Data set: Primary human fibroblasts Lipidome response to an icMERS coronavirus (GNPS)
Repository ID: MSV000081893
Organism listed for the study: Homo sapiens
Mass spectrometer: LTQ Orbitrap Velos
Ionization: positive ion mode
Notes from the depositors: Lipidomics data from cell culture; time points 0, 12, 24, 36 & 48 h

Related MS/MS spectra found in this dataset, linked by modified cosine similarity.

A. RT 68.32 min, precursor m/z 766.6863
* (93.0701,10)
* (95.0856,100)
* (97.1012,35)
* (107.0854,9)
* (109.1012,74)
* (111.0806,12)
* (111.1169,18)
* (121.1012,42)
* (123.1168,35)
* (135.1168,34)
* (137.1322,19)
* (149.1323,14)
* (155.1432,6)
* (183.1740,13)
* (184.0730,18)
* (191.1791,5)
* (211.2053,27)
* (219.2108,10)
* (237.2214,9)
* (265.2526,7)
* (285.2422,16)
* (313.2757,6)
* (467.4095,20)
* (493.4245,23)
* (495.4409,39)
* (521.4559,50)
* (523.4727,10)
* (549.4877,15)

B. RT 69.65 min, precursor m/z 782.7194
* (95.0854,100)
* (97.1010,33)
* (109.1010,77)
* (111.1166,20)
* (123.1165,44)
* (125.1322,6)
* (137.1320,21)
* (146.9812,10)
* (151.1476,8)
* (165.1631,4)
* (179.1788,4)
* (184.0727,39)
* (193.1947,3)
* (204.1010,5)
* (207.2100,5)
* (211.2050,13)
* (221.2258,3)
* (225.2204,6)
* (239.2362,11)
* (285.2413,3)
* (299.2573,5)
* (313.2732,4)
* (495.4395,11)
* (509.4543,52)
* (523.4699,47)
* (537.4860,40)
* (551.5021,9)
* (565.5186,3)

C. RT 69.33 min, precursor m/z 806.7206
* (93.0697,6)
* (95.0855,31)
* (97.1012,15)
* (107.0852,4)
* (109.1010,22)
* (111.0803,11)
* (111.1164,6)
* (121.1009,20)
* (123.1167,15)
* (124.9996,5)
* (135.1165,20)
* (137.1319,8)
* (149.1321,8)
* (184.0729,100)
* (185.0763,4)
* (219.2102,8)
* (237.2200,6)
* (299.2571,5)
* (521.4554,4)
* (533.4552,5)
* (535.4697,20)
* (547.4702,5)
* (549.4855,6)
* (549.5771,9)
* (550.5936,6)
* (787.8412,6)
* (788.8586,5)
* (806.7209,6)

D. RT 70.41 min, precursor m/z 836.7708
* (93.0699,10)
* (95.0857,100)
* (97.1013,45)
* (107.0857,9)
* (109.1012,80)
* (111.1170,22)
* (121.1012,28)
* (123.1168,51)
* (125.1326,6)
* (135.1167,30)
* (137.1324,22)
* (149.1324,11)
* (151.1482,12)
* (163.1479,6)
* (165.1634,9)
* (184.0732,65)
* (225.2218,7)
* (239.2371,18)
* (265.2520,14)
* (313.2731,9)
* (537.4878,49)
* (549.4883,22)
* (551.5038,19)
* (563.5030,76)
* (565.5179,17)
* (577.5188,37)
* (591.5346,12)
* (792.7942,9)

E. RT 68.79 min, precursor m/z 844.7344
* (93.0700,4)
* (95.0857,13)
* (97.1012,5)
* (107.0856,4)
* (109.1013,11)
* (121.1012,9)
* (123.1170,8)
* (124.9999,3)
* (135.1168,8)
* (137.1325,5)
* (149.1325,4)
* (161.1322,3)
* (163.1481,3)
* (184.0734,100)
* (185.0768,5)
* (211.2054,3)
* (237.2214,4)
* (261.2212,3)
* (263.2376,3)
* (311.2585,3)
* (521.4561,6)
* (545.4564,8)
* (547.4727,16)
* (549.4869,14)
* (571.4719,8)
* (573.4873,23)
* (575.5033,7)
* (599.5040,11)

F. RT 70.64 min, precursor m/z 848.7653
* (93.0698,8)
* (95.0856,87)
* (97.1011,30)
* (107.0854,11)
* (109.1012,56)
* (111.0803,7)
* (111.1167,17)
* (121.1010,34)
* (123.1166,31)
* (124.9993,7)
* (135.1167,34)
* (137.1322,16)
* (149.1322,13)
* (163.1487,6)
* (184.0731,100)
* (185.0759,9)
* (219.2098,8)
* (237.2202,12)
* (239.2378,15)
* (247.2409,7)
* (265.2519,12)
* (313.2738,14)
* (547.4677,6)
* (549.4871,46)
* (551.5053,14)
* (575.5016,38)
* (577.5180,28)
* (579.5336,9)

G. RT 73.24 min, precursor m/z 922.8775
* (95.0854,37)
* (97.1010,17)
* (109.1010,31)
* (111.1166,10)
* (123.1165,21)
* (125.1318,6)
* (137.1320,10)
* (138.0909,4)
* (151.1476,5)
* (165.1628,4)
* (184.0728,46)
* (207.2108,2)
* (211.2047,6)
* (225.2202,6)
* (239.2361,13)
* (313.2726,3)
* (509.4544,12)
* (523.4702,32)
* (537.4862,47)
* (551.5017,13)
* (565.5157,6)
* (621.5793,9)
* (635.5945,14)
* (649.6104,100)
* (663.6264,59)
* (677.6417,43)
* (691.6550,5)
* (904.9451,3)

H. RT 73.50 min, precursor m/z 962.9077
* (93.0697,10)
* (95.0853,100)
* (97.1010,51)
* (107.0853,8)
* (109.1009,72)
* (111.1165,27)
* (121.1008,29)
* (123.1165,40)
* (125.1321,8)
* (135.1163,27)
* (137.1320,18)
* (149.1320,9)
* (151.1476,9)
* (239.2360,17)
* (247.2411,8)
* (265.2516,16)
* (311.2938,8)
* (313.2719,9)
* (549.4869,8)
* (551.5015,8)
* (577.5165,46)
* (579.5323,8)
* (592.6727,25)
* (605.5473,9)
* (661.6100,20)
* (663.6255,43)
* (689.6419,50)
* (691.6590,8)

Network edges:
F vs D: delta m/z 11.9944, +C
D vs B: delta m/z 54.0515, +C4H6
H vs D: delta m/z 126.1368, +C9H18
D vs A: delta m/z 70.0845, +C5H10
G vs D: delta m/z 86.1067, +C6H14
F vs E: delta m/z 4.0308, +H4
F vs C: delta m/z 42.0446, +C3H6

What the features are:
D: Lipid: TG 49:1 (C52H98O6, [M+NH4]+). Only the total of carbons and double bonds is known.
F: triacylglycerol; TG 50:2; C53H98O6; [M+NH4]+. Sum composition; the individual chains are not resolved.
B: Lipid: TG 45:0 (C48H92O6, [M+NH4]+). Only the total of carbons and double bonds is known.
H: The ion is C61H120NO6+. Class: Glycerolipids. (p = 0.98)
A: Main product ions: 521.4559 C33H61O4+, 495.4409 C31H59O4+, 123.1168 C9H15+, 121.1012 C9H13+, 109.1012 C8H13+, 95.0856 C7H11+. Tentative composition C47H92NO6+.
G: Level 3: TG 55:0 | C58H112O6 | [M+NH4]+. Sum composition; the individual chains are not resolved.
E: Lipid TG 50:4 (C53H94O6, [M+NH4]+), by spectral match. Sum composition; the individual chains are not resolved. Class: triacylglycerol.
C: triacylglycerol; TG 47:2; C50H92O6; [M+NH4]+.
